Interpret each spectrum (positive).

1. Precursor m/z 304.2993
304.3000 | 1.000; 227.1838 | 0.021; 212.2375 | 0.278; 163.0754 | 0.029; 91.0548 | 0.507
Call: [M]+ of C21H38N: Benzododecinium, CCCCCCCCCCCC[N+](C)(C)Cc1ccccc1, or an isomer much like it. Class: Benzene and substituted derivatives. Confidence 0.96. Elutes at 5.0 min.
Peak formulas, by exact mass: m/z 91.0548 C7H7+; m/z 212.2375 C14H30N+ (loss of C7H8); m/z 304.3000 C21H38N+ (precursor)
Ranked candidates for C21H38N [M]+: Benzododecinium, CCCCCCCCCCCC[N+](C)(C)Cc1ccccc1 0.96; none of these 0.04

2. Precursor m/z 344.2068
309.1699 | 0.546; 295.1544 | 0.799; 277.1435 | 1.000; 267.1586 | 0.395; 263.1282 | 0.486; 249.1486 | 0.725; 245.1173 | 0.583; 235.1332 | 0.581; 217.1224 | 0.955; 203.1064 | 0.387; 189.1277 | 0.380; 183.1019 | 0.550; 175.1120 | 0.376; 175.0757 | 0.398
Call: Ion C17H30NO6+, likely [M+NH4]+ of C17H26O6; structure open. Confidence 0.97. Elutes at 4.8 min.
Peak formulas, by exact mass: m/z 175.0757 C11H11O2+; m/z 175.1120 C12H15O+; m/z 183.1019 C10H15O3+; m/z 189.1277 C13H17O+; m/z 217.1224 C14H17O2+; m/z 235.1332 C14H19O3+; m/z 245.1173 C15H17O3+ (loss of C2H13NO3); m/z 249.1486 C15H21O3+ (loss of C2H9NO3); m/z 263.1282 C15H19O4+ (loss of C2H11NO2); m/z 277.1435 C16H21O4+ (loss of CH9NO2); m/z 295.1544 C16H23O5+ (loss of CH7NO); m/z 309.1699 C17H25O5+ (loss of H2O + NH3)

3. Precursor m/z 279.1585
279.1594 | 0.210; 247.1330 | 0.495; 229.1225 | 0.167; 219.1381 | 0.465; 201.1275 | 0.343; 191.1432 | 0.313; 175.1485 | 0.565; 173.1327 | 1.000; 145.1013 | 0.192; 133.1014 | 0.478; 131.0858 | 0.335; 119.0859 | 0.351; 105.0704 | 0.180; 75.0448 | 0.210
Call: Ion formula C16H23O4+; adduct and structure open. Confidence 1.00. Elutes at 5.2 min.
Peak formulas, by exact mass: m/z 75.0448 C3H7O2+; m/z 105.0704 C8H9+; m/z 119.0859 C9H11+; m/z 131.0858 C10H11+; m/z 133.1014 C10H13+; m/z 145.1013 C11H13+; m/z 173.1327 C13H17+; m/z 175.1485 C13H19+; m/z 191.1432 C13H19O+ (loss of C3H4O3); m/z 201.1275 C14H17O+ (loss of C2H6O3); m/z 219.1381 C14H19O2+ (loss of C2H4O2); m/z 229.1225 C15H17O2+ (loss of CH6O2); m/z 247.1330 C15H19O3+ (loss of CH4O); m/z 279.1594 C16H23O4+ (precursor)

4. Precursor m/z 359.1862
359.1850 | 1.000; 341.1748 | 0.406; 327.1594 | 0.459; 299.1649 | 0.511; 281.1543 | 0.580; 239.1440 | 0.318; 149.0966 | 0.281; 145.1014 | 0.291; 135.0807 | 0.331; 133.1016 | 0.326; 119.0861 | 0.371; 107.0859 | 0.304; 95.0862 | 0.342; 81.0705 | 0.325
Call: Ion formula C21H27O5+; adduct and structure open. Confidence 0.99. Elutes at 4.9 min.
Peak formulas, by exact mass: m/z 81.0705 C6H9+; m/z 95.0862 C7H11+; m/z 107.0859 C8H11+; m/z 119.0861 C9H11+; m/z 133.1016 C10H13+; m/z 135.0807 C9H11O+; m/z 145.1014 C11H13+; m/z 149.0966 C10H13O+; m/z 239.1440 C17H19O+; m/z 281.1543 C19H21O2+ (loss of C2H6O3); m/z 299.1649 C19H23O3+ (loss of C2H4O2); m/z 327.1594 C20H23O4+ (loss of CH4O); m/z 341.1748 C21H25O4+ (loss of H2O); m/z 359.1850 C21H27O5+ (precursor)

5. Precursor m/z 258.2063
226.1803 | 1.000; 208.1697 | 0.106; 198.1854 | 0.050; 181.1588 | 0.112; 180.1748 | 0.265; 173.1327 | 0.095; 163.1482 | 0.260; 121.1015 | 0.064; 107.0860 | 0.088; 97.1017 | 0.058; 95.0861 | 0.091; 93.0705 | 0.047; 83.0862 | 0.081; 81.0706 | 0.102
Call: Ion C14H28NO3+, likely [M+H]+ of C14H27NO3; structure open. Confidence 0.99. Elutes at 5.0 min.
Peak formulas, by exact mass: m/z 81.0706 C6H9+; m/z 83.0862 C6H11+; m/z 93.0705 C7H9+; m/z 95.0861 C7H11+; m/z 97.1017 C7H13+; m/z 107.0860 C8H11+; m/z 121.1015 C9H13+; m/z 163.1482 C12H19+ (loss of C2H9NO3); m/z 173.1327 C13H17+ (loss of CH11NO3); m/z 180.1748 C12H22N+ (loss of C2H6O3); m/z 181.1588 C12H21O+ (loss of C2H7NO2); m/z 198.1854 C12H24NO+ (loss of C2H4O2); m/z 208.1697 C13H22NO+ (loss of CH6O2); m/z 226.1803 C13H24NO2+ (loss of CH4O)
Ranked candidates for C14H27NO3 [M+H]+: COC(=O)CCCCCCCCCCCC(N)=O (in silico) 0.09; 14-amino-14-oxotetradecanoic acid, NC(=O)CCCCCCCCCCCCC(=O)O (in silico) 0.03; none of these 0.88

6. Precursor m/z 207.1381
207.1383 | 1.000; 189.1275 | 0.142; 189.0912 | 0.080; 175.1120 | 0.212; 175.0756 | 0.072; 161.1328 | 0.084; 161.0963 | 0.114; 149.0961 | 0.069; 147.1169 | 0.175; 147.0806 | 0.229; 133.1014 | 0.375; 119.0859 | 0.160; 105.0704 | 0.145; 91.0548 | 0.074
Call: Ion formula C13H19O2+; adduct and structure open. Confidence 1.00. Elutes at 4.9 min.
Peak formulas, by exact mass: m/z 91.0548 C7H7+; m/z 105.0704 C8H9+; m/z 119.0859 C9H11+ (loss of C4H8O2); m/z 133.1014 C10H13+ (loss of C3H6O2); m/z 147.0806 C10H11O+ (loss of C3H8O); m/z 147.1169 C11H15+ (loss of C2H4O2); m/z 149.0961 C10H13O+ (loss of C3H6O); m/z 161.0963 C11H13O+ (loss of C2H6O); m/z 161.1328 C12H17+ (loss of CH2O2); m/z 175.1120 C12H15O+ (loss of CH4O); m/z 189.1275 C13H17O+ (loss of H2O); m/z 207.1383 C13H19O2+ (precursor)

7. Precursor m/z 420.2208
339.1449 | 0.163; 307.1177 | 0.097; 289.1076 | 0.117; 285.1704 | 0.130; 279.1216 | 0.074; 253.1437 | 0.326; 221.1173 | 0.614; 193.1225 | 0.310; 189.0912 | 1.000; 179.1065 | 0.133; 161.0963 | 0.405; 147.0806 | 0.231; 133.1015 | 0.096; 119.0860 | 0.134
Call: Ion C19H34NO9+, likely [M+NH4]+ of C19H30O9; structure open. Confidence 0.99. Elutes at 4.9 min.
Peak formulas, by exact mass: m/z 119.0860 C9H11+; m/z 133.1015 C10H13+; m/z 147.0806 C10H11O+; m/z 161.0963 C11H13O+; m/z 179.1065 C11H15O2+; m/z 189.0912 C12H13O2+; m/z 193.1225 C12H17O2+; m/z 221.1173 C13H17O3+; m/z 253.1437 C14H21O4+; m/z 285.1704 C15H25O5+; m/z 289.1076 C16H17O5+; m/z 307.1177 C16H19O6+; m/z 339.1449 C17H23O7+ (loss of C2H11NO2)

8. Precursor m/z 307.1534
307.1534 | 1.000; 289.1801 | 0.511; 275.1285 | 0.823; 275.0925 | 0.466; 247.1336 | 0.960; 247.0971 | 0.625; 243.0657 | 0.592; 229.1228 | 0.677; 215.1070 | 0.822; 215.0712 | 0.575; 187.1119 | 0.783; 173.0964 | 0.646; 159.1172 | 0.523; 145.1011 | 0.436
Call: Ion formula C17H23O5+; adduct and structure open. Confidence 1.00. Elutes at 4.8 min.
Peak formulas, by exact mass: m/z 145.1011 C11H13+; m/z 159.1172 C12H15+; m/z 173.0964 C12H13O+; m/z 187.1119 C13H15O+; m/z 215.1070 C14H15O2+ (loss of C3H8O3); m/z 229.1228 C15H17O2+ (loss of C2H6O3); m/z 247.0971 C14H15O4+ (loss of C3H8O); m/z 247.1336 C15H19O3+ (loss of C2H4O2); m/z 275.1285 C16H19O4+ (loss of CH4O); m/z 307.1534 C17H23O5+ (precursor)

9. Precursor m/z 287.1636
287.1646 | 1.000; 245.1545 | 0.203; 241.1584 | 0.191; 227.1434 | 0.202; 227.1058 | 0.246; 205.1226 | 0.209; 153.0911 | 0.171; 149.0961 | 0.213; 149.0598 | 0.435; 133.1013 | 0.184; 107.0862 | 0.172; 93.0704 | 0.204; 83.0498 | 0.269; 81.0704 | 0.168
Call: Ion formula C18H23O3+; adduct and structure open. Confidence 1.00. Elutes at 5.1 min.
Peak formulas, by exact mass: m/z 81.0704 C6H9+; m/z 83.0498 C5H7O+; m/z 93.0704 C7H9+; m/z 107.0862 C8H11+; m/z 133.1013 C10H13+; m/z 149.0598 C9H9O2+; m/z 149.0961 C10H13O+; m/z 153.0911 C9H13O2+; m/z 205.1226 C13H17O2+ (loss of C5H6O); m/z 227.1434 C16H19O+ (loss of C2H4O2); m/z 245.1545 C16H21O2+ (loss of C2H2O); m/z 287.1646 C18H23O3+ (precursor)

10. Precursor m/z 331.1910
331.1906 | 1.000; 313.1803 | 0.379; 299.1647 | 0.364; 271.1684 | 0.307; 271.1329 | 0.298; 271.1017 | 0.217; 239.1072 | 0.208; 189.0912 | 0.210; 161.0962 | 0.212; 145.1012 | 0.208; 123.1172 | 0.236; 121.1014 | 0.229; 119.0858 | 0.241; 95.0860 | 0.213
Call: Ion formula C20H27O4+; adduct and structure open. Confidence 0.97. Elutes at 4.9 min.
Peak formulas, by exact mass: m/z 95.0860 C7H11+; m/z 119.0858 C9H11+; m/z 121.1014 C9H13+; m/z 123.1172 C9H15+; m/z 145.1012 C11H13+; m/z 161.0962 C11H13O+; m/z 189.0912 C12H13O2+; m/z 271.1329 C17H19O3+ (loss of C3H8O); m/z 299.1647 C19H23O3+ (loss of CH4O); m/z 313.1803 C20H25O3+ (loss of H2O); m/z 331.1906 C20H27O4+ (precursor)

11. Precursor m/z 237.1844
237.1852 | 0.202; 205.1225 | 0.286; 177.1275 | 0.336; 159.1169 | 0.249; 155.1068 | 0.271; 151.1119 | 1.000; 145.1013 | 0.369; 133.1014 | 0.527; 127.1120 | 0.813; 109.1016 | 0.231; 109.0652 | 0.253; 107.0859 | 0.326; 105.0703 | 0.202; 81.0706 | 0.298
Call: Ion C15H25O2+, likely [M+H]+ of C15H24O2; structure open. Confidence 0.81. Elutes at 5.0 min.
Peak formulas, by exact mass: m/z 81.0706 C6H9+; m/z 105.0703 C8H9+; m/z 107.0859 C8H11+; m/z 109.0652 C7H9O+; m/z 109.1016 C8H13+; m/z 127.1120 C8H15O+; m/z 133.1014 C10H13+; m/z 151.1119 C10H15O+ (loss of C5H10O); m/z 155.1068 C9H15O2+ (loss of C6H10); m/z 159.1169 C12H15+ (loss of C3H10O2); m/z 177.1275 C12H17O+ (loss of C3H8O); m/z 237.1852 C15H25O2+ (precursor)

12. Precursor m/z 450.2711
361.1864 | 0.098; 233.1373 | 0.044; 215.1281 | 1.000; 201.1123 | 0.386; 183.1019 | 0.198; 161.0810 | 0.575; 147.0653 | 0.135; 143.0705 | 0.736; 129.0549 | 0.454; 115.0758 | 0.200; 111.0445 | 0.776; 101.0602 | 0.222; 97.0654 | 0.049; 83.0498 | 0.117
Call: Ion C21H40NO9+, likely [M+NH4]+ of C21H36O9; structure open. Confidence 0.98. Elutes at 4.9 min.
Peak formulas, by exact mass: m/z 83.0498 C5H7O+; m/z 97.0654 C6H9O+; m/z 101.0602 C5H9O2+; m/z 111.0445 C6H7O2+; m/z 115.0758 C6H11O2+; m/z 129.0549 C6H9O3+; m/z 143.0705 C7H11O3+; m/z 147.0653 C6H11O4+; m/z 161.0810 C7H13O4+; m/z 183.1019 C10H15O3+; m/z 201.1123 C10H17O4+; m/z 215.1281 C11H19O4+; m/z 361.1864 C17H29O8+ (loss of C4H11NO)

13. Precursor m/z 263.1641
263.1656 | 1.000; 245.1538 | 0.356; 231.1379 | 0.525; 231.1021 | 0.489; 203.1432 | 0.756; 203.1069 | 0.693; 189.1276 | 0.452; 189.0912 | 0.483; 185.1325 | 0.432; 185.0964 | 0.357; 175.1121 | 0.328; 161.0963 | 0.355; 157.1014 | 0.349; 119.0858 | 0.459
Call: Ion formula C16H23O3+; adduct and structure open. Confidence 1.00. Elutes at 5.0 min.
Peak formulas, by exact mass: m/z 119.0858 C9H11+; m/z 157.1014 C12H13+; m/z 161.0963 C11H13O+; m/z 175.1121 C12H15O+ (loss of C4H8O2); m/z 185.0964 C13H13O+ (loss of C3H10O2); m/z 185.1325 C14H17+ (loss of C2H6O3); m/z 189.0912 C12H13O2+ (loss of C4H10O); m/z 189.1276 C13H17O+ (loss of C3H6O2); m/z 203.1069 C13H15O2+ (loss of C3H8O); m/z 203.1432 C14H19O+ (loss of C2H4O2); m/z 231.1379 C15H19O2+ (loss of CH4O); m/z 245.1538 C16H21O2+ (loss of H2O); m/z 263.1656 C16H23O3+ (precursor)

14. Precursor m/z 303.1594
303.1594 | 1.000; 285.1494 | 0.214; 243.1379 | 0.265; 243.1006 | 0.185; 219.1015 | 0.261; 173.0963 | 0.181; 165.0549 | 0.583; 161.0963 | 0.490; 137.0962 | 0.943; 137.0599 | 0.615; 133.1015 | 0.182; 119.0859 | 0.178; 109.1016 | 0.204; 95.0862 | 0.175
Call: Ion formula C18H23O4+; adduct and structure open. Confidence 1.00. Elutes at 5.1 min.
Peak formulas, by exact mass: m/z 95.0862 C7H11+; m/z 109.1016 C8H13+; m/z 119.0859 C9H11+; m/z 133.1015 C10H13+; m/z 137.0599 C8H9O2+; m/z 137.0962 C9H13O+; m/z 161.0963 C11H13O+; m/z 165.0549 C9H9O3+; m/z 173.0963 C12H13O+; m/z 219.1015 C13H15O3+ (loss of C5H8O); m/z 243.1379 C16H19O2+ (loss of C2H4O2); m/z 285.1494 C18H21O3+ (loss of H2O); m/z 303.1594 C18H23O4+ (precursor)

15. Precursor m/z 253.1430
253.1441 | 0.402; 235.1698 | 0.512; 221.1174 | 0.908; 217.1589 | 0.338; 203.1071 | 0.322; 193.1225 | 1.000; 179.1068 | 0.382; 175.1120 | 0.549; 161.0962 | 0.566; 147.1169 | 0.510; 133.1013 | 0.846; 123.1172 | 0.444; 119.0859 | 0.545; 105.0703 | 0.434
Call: Ion formula C14H21O4+; adduct and structure open. Confidence 1.00. Elutes at 4.9 min.
Peak formulas, by exact mass: m/z 105.0703 C8H9+; m/z 119.0859 C9H11+; m/z 123.1172 C9H15+; m/z 133.1013 C10H13+; m/z 147.1169 C11H15+; m/z 161.0962 C11H13O+ (loss of C3H8O3); m/z 175.1120 C12H15O+ (loss of C2H6O3); m/z 179.1068 C11H15O2+ (loss of C3H6O2); m/z 193.1225 C12H17O2+ (loss of C2H4O2); m/z 203.1071 C13H15O2+ (loss of CH6O2); m/z 221.1174 C13H17O3+ (loss of CH4O); m/z 253.1441 C14H21O4+ (precursor)

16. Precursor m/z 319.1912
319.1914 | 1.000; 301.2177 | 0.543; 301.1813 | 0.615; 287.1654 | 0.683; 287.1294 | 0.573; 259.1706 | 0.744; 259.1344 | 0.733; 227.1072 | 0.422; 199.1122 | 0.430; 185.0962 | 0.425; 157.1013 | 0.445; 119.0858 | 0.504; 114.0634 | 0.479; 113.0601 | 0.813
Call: Tentative composition C19H27O4+. Confidence 0.77. Elutes at 5.1 min.
Peak formulas, by exact mass: m/z 113.0601 C6H9O2+; m/z 119.0858 C9H11+; m/z 157.1013 C12H13+; m/z 185.0962 C13H13O+; m/z 199.1122 C14H15O+; m/z 259.1344 C16H19O3+ (loss of C3H8O); m/z 259.1706 C17H23O2+ (loss of C2H4O2); m/z 287.1654 C18H23O3+ (loss of CH4O); m/z 301.1813 C19H25O3+ (loss of H2O); m/z 319.1914 C19H27O4+ (precursor)

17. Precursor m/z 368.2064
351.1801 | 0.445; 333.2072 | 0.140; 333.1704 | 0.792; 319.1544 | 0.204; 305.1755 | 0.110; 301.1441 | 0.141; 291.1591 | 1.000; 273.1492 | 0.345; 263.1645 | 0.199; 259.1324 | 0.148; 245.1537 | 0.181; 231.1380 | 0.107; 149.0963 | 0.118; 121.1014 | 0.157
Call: Ion C19H30NO6+, likely [M+NH4]+ of C19H26O6; structure open. Confidence 0.99. Elutes at 5.1 min.
Peak formulas, by exact mass: m/z 121.1014 C9H13+; m/z 149.0963 C10H13O+; m/z 231.1380 C15H19O2+; m/z 245.1537 C16H21O2+; m/z 263.1645 C16H23O3+; m/z 273.1492 C17H21O3+ (loss of C2H9NO3); m/z 291.1591 C17H23O4+ (loss of C2H7NO2); m/z 301.1441 C18H21O4+ (loss of CH9NO2); m/z 305.1755 C18H25O4+ (loss of CH5NO2); m/z 319.1544 C18H23O5+ (loss of CH7NO); m/z 333.1704 C19H25O5+ (loss of H2O + NH3); m/z 351.1801 C19H27O6+ (loss of NH3)

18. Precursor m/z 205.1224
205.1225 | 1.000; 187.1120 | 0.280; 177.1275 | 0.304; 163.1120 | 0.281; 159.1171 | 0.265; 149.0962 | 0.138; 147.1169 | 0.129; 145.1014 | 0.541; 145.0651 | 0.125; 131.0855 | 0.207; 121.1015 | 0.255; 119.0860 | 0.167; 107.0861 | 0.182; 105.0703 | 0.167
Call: Ion formula C13H17O2+; adduct and structure open. Confidence 1.00. Elutes at 4.9 min.
Peak formulas, by exact mass: m/z 105.0703 C8H9+; m/z 107.0861 C8H11+ (loss of C5H6O2); m/z 119.0860 C9H11+ (loss of C4H6O2); m/z 121.1015 C9H13+ (loss of C4H4O2); m/z 131.0855 C10H11+ (loss of C3H6O2); m/z 145.0651 C10H9O+ (loss of C3H8O); m/z 145.1014 C11H13+ (loss of C2H4O2); m/z 147.1169 C11H15+ (loss of C2H2O2); m/z 149.0962 C10H13O+ (loss of C3H4O); m/z 159.1171 C12H15+ (loss of CH2O2); m/z 163.1120 C11H15O+ (loss of C2H2O); m/z 177.1275 C12H17O+ (loss of CO); m/z 187.1120 C13H15O+ (loss of H2O); m/z 205.1225 C13H17O2+ (precursor)

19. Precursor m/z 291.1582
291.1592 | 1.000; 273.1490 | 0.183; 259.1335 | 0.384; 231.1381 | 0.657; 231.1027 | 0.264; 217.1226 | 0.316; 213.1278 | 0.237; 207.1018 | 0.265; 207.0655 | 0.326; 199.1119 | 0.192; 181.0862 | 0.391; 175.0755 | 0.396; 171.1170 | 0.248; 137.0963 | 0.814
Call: Ion formula C17H23O4+; adduct and structure open. Confidence 1.00. Elutes at 5.2 min.
Peak formulas, by exact mass: m/z 137.0963 C9H13O+; m/z 171.1170 C13H15+; m/z 175.0755 C11H11O2+; m/z 181.0862 C10H13O3+; m/z 199.1119 C14H15O+ (loss of C3H8O3); m/z 207.0655 C11H11O4+ (loss of C6H12); m/z 207.1018 C12H15O3+ (loss of C5H8O); m/z 213.1278 C15H17O+ (loss of C2H6O3); m/z 217.1226 C14H17O2+ (loss of C3H6O2); m/z 231.1027 C14H15O3+ (loss of C3H8O); m/z 231.1381 C15H19O2+ (loss of C2H4O2); m/z 259.1335 C16H19O3+ (loss of CH4O); m/z 273.1490 C17H21O3+ (loss of H2O); m/z 291.1592 C17H23O4+ (precursor)

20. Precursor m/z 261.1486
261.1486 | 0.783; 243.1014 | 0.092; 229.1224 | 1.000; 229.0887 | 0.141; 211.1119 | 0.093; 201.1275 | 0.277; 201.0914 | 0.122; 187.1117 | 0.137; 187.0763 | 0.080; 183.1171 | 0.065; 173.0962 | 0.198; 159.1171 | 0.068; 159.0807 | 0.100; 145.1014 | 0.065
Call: Ion formula C16H21O3+; adduct and structure open. Confidence 1.00. Elutes at 5.0 min.
Peak formulas, by exact mass: m/z 145.1014 C11H13+; m/z 159.0807 C11H11O+; m/z 159.1171 C12H15+; m/z 173.0962 C12H13O+ (loss of C4H8O2); m/z 183.1171 C14H15+ (loss of C2H6O3); m/z 187.0763 C12H11O2+ (loss of C4H10O); m/z 187.1117 C13H15O+ (loss of C3H6O2); m/z 201.0914 C13H13O2+ (loss of C3H8O); m/z 201.1275 C14H17O+ (loss of C2H4O2); m/z 211.1119 C15H15O+ (loss of CH6O2); m/z 229.1224 C15H17O2+ (loss of CH4O); m/z 261.1486 C16H21O3+ (precursor)

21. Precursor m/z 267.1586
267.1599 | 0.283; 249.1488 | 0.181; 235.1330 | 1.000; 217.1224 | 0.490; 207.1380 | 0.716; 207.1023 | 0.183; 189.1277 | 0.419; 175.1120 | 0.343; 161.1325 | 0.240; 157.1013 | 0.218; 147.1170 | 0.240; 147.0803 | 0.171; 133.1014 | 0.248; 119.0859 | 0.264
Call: Ion formula C15H23O4+; adduct and structure open. Confidence 1.00. Elutes at 5.1 min.
Peak formulas, by exact mass: m/z 119.0859 C9H11+; m/z 133.1014 C10H13+; m/z 147.0803 C10H11O+; m/z 147.1170 C11H15+; m/z 157.1013 C12H13+; m/z 161.1325 C12H17+; m/z 175.1120 C12H15O+ (loss of C3H8O3); m/z 189.1277 C13H17O+ (loss of C2H6O3); m/z 207.1023 C12H15O3+ (loss of C3H8O); m/z 207.1380 C13H19O2+ (loss of C2H4O2); m/z 217.1224 C14H17O2+ (loss of CH6O2); m/z 235.1330 C14H19O3+ (loss of CH4O); m/z 249.1488 C15H21O3+ (loss of H2O); m/z 267.1599 C15H23O4+ (precursor)

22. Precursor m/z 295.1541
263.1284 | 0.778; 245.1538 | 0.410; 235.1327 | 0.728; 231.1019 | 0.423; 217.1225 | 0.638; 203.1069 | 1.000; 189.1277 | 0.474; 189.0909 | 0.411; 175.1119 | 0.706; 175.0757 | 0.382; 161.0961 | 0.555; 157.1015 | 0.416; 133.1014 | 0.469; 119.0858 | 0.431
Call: Ion formula C16H23O5+; adduct and structure open. Confidence 1.00. Elutes at 4.9 min.
Peak formulas, by exact mass: m/z 119.0858 C9H11+; m/z 133.1014 C10H13+; m/z 157.1015 C12H13+; m/z 161.0961 C11H13O+; m/z 175.0757 C11H11O2+; m/z 175.1119 C12H15O+; m/z 189.0909 C12H13O2+; m/z 189.1277 C13H17O+; m/z 203.1069 C13H15O2+ (loss of C3H8O3); m/z 217.1225 C14H17O2+ (loss of C2H6O3); m/z 231.1019 C14H15O3+ (loss of C2H8O2); m/z 235.1327 C14H19O3+ (loss of C2H4O2); m/z 263.1284 C15H19O4+ (loss of CH4O)

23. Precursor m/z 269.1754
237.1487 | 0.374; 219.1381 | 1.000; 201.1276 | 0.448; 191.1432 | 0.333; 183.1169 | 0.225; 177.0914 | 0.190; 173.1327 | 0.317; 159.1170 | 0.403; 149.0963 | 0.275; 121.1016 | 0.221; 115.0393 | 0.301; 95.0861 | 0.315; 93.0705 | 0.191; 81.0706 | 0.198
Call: Ion formula C15H25O4+; adduct and structure open. Confidence 0.99. Elutes at 5.2 min.
Peak formulas, by exact mass: m/z 81.0706 C6H9+; m/z 93.0705 C7H9+; m/z 95.0861 C7H11+; m/z 115.0393 C5H7O3+; m/z 121.1016 C9H13+; m/z 149.0963 C10H13O+; m/z 159.1170 C12H15+; m/z 173.1327 C13H17+ (loss of C2H8O4); m/z 183.1169 C14H15+ (loss of CH10O4); m/z 191.1432 C13H19O+ (loss of C2H6O3); m/z 201.1276 C14H17O+ (loss of CH8O3); m/z 219.1381 C14H19O2+ (loss of CH6O2); m/z 237.1487 C14H21O3+ (loss of CH4O)

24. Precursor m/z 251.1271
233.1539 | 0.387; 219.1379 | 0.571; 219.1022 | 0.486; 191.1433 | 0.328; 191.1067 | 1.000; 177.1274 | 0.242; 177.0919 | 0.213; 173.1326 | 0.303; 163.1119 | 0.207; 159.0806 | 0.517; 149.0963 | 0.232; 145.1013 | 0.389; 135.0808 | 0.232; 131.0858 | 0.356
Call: Ion C14H19O4+, likely [M+H]+ of C14H18O4; structure open. Confidence 0.84. Elutes at 5.2 min.
Peak formulas, by exact mass: m/z 131.0858 C10H11+; m/z 135.0808 C9H11O+; m/z 145.1013 C11H13+; m/z 149.0963 C10H13O+; m/z 159.0806 C11H11O+ (loss of C3H8O3); m/z 163.1119 C11H15O+ (loss of C3H4O3); m/z 173.1326 C13H17+ (loss of CH2O4); m/z 177.0919 C11H13O2+ (loss of C3H6O2); m/z 177.1274 C12H17O+ (loss of C2H2O3); m/z 191.1067 C12H15O2+ (loss of C2H4O2); m/z 219.1022 C13H15O3+ (loss of CH4O)

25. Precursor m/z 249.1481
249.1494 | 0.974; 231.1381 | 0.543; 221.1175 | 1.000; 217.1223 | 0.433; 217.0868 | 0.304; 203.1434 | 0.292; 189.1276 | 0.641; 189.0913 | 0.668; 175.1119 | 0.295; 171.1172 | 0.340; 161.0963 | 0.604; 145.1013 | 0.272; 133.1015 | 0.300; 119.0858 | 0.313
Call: Ion formula C15H21O3+; adduct and structure open. Confidence 1.00. Elutes at 4.8 min.
Peak formulas, by exact mass: m/z 119.0858 C9H11+; m/z 133.1015 C10H13+; m/z 145.1013 C11H13+; m/z 161.0963 C11H13O+ (loss of C4H8O2); m/z 171.1172 C13H15+ (loss of C2H6O3); m/z 175.1119 C12H15O+ (loss of C3H6O2); m/z 189.0913 C12H13O2+ (loss of C3H8O); m/z 189.1276 C13H17O+ (loss of C2H4O2); m/z 203.1434 C14H19O+ (loss of CH2O2); m/z 217.1223 C14H17O2+ (loss of CH4O); m/z 221.1175 C13H17O3+ (loss of C2H4); m/z 231.1381 C15H19O2+ (loss of H2O); m/z 249.1494 C15H21O3+ (precursor)

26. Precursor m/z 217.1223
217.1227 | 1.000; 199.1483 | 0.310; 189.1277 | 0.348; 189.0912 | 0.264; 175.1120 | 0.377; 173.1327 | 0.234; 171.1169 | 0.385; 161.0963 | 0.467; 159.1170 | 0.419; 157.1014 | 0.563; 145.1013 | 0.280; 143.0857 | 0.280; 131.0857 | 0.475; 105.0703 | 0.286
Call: Ion formula C14H17O2+; adduct and structure open. Confidence 1.00. Elutes at 4.8 min.
Peak formulas, by exact mass: m/z 105.0703 C8H9+; m/z 131.0857 C10H11+ (loss of C4H6O2); m/z 143.0857 C11H11+ (loss of C3H6O2); m/z 145.1013 C11H13+ (loss of C3H4O2); m/z 157.1014 C12H13+ (loss of C2H4O2); m/z 159.1170 C12H15+ (loss of C2H2O2); m/z 161.0963 C11H13O+ (loss of C3H4O); m/z 171.1169 C13H15+ (loss of CH2O2); m/z 173.1327 C13H17+ (loss of CO2); m/z 175.1120 C12H15O+ (loss of C2H2O); m/z 189.0912 C12H13O2+ (loss of C2H4); m/z 189.1277 C13H17O+ (loss of CO); m/z 217.1227 C14H17O2+ (precursor)

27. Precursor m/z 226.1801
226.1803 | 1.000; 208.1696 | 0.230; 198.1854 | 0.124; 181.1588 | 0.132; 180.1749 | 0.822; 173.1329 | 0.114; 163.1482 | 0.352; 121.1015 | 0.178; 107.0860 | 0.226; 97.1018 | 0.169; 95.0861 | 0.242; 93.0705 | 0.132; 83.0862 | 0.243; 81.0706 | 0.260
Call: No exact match. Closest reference: Brassylic acid, O=C(O)CCCCCCCCCCCC(=O)O ([M+H-H2O]+ 227.1642), shifted by -0.9840 (+HN -O). Ion formula C13H24NO2+. Most simply O replaced by NH (such as acid to amide), position undetermined. The link is tentative. Elutes at 5.0 min.
Peak formulas, by exact mass: m/z 81.0706 C6H9+; m/z 83.0862 C6H11+; m/z 93.0705 C7H9+; m/z 95.0861 C7H11+; m/z 97.1018 C7H13+; m/z 107.0860 C8H11+; m/z 121.1015 C9H13+; m/z 163.1482 C12H19+ (loss of CH5NO2); m/z 173.1329 C13H17+ (loss of 2 H2O + NH3); m/z 180.1749 C12H22N+ (loss of CH2O2); m/z 181.1588 C12H21O+ (loss of CH3NO); m/z 208.1696 C13H22NO+ (loss of H2O); m/z 226.1803 C13H24NO2+ (precursor)

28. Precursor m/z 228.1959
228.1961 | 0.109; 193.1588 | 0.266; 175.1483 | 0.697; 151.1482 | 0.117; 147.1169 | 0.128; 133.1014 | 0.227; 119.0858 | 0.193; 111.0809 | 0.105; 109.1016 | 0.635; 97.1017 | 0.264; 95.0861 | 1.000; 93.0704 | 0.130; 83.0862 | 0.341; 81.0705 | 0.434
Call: Ion formula C13H26NO2+; adduct and structure open. Confidence 1.00. Elutes at 5.1 min.
Peak formulas, by exact mass: m/z 81.0705 C6H9+; m/z 83.0862 C6H11+; m/z 93.0704 C7H9+; m/z 95.0861 C7H11+; m/z 97.1017 C7H13+; m/z 109.1016 C8H13+; m/z 111.0809 C7H11O+; m/z 119.0858 C9H11+; m/z 133.1014 C10H13+ (loss of C3H13NO2); m/z 147.1169 C11H15+ (loss of C2H11NO2); m/z 151.1482 C11H19+ (loss of C2H7NO2); m/z 175.1483 C13H19+ (loss of 2 H2O + NH3); m/z 193.1588 C13H21O+ (loss of H2O + NH3); m/z 228.1961 C13H26NO2+ (precursor)

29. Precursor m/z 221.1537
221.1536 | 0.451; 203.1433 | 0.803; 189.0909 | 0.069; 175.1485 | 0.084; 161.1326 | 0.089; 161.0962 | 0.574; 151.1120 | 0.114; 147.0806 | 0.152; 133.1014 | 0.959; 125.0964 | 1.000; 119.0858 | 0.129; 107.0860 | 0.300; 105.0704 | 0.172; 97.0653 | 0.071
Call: Ion formula C14H21O2+; adduct and structure open. Confidence 1.00. Elutes at 4.9 min.
Peak formulas, by exact mass: m/z 97.0653 C6H9O+; m/z 105.0704 C8H9+; m/z 107.0860 C8H11+; m/z 119.0858 C9H11+; m/z 125.0964 C8H13O+ (loss of C6H8O); m/z 133.1014 C10H13+ (loss of C4H8O2); m/z 147.0806 C10H11O+ (loss of C4H10O); m/z 151.1120 C10H15O+ (loss of C4H6O); m/z 161.0962 C11H13O+ (loss of C3H8O); m/z 161.1326 C12H17+ (loss of C2H4O2); m/z 175.1485 C13H19+ (loss of CH2O2); m/z 203.1433 C14H19O+ (loss of H2O); m/z 221.1536 C14H21O2+ (precursor)

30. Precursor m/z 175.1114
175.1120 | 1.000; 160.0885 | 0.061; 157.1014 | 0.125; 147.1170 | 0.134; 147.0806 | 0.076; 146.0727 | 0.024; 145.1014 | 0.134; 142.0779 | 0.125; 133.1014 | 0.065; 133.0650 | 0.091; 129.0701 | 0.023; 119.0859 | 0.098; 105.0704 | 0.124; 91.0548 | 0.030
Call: Ion formula C12H15O+; adduct and structure open. Confidence 1.00. Elutes at 4.8 min.
Peak formulas, by exact mass: m/z 91.0548 C7H7+ (loss of C5H8O); m/z 105.0704 C8H9+ (loss of C4H6O); m/z 119.0859 C9H11+ (loss of C3H4O); m/z 129.0701 C10H9+ (loss of C2H6O); m/z 133.0650 C9H9O+ (loss of C3H6); m/z 133.1014 C10H13+ (loss of C2H2O); m/z 142.0779 C11H10+•; m/z 145.1014 C11H13+ (loss of CH2O); m/z 146.0727 C10H10O+•; m/z 147.0806 C10H11O+ (loss of C2H4); m/z 147.1170 C11H15+ (loss of CO); m/z 157.1014 C12H13+ (loss of H2O); m/z 160.0885 C11H12O+•; m/z 175.1120 C12H15O+ (precursor)

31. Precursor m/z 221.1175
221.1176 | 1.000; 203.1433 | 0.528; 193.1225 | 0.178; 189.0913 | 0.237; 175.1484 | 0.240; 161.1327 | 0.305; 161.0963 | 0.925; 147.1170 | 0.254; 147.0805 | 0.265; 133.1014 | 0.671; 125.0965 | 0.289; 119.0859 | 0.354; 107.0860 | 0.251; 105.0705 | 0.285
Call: Ion formula C13H17O3+; adduct and structure open. Confidence 1.00. May be an in-source fragment of scan 25. Elutes at 4.9 min.
Peak formulas, by exact mass: m/z 105.0705 C8H9+; m/z 107.0860 C8H11+; m/z 119.0859 C9H11+; m/z 125.0965 C8H13O+ (loss of C5H4O2); m/z 133.1014 C10H13+ (loss of C3H4O3); m/z 147.0805 C10H11O+ (loss of C3H6O2); m/z 147.1170 C11H15+ (loss of C2H2O3); m/z 161.0963 C11H13O+ (loss of C2H4O2); m/z 189.0913 C12H13O2+ (loss of CH4O); m/z 193.1225 C12H17O2+ (loss of CO); m/z 221.1176 C13H17O3+ (precursor)

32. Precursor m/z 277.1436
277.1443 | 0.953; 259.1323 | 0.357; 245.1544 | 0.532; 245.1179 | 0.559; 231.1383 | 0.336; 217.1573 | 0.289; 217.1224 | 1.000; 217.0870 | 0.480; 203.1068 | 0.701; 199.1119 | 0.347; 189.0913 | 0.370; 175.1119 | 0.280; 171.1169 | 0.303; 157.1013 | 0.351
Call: Ion formula C16H21O4+; adduct and structure open. Confidence 1.00. Elutes at 5.1 min.
Peak formulas, by exact mass: m/z 157.1013 C12H13+; m/z 171.1169 C13H15+; m/z 175.1119 C12H15O+; m/z 189.0913 C12H13O2+ (loss of C4H8O2); m/z 199.1119 C14H15O+ (loss of C2H6O3); m/z 203.1068 C13H15O2+ (loss of C3H6O2); m/z 217.0870 C13H13O3+ (loss of C3H8O); m/z 217.1224 C14H17O2+ (loss of C2H4O2); m/z 231.1383 C15H19O2+ (loss of CH2O2); m/z 245.1179 C15H17O3+ (loss of CH4O); m/z 277.1443 C16H21O4+ (precursor)

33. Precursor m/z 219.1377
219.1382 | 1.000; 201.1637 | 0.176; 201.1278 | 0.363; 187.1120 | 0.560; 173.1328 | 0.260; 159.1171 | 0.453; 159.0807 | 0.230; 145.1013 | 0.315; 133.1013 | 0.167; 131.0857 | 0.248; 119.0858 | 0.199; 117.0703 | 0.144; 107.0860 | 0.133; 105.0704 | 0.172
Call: Ion formula C14H19O2+; adduct and structure open. Confidence 1.00. Elutes at 5.2 min.
Peak formulas, by exact mass: m/z 105.0704 C8H9+; m/z 107.0860 C8H11+; m/z 117.0703 C9H9+; m/z 119.0858 C9H11+; m/z 131.0857 C10H11+ (loss of C4H8O2); m/z 133.1013 C10H13+ (loss of C4H6O2); m/z 145.1013 C11H13+ (loss of C3H6O2); m/z 159.0807 C11H11O+ (loss of C3H8O); m/z 159.1171 C12H15+ (loss of C2H4O2); m/z 173.1328 C13H17+ (loss of CH2O2); m/z 187.1120 C13H15O+ (loss of CH4O); m/z 201.1278 C14H17O+ (loss of H2O); m/z 219.1382 C14H19O2+ (precursor)

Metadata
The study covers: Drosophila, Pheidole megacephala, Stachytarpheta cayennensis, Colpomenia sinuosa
Instrument: Q Exactive
Latitude and longitude as deposited: 21.64 N, 158.06 W
Material: seawater dissolved organic matter
Method: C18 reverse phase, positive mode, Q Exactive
Extract: methanol (100%)
Dataset: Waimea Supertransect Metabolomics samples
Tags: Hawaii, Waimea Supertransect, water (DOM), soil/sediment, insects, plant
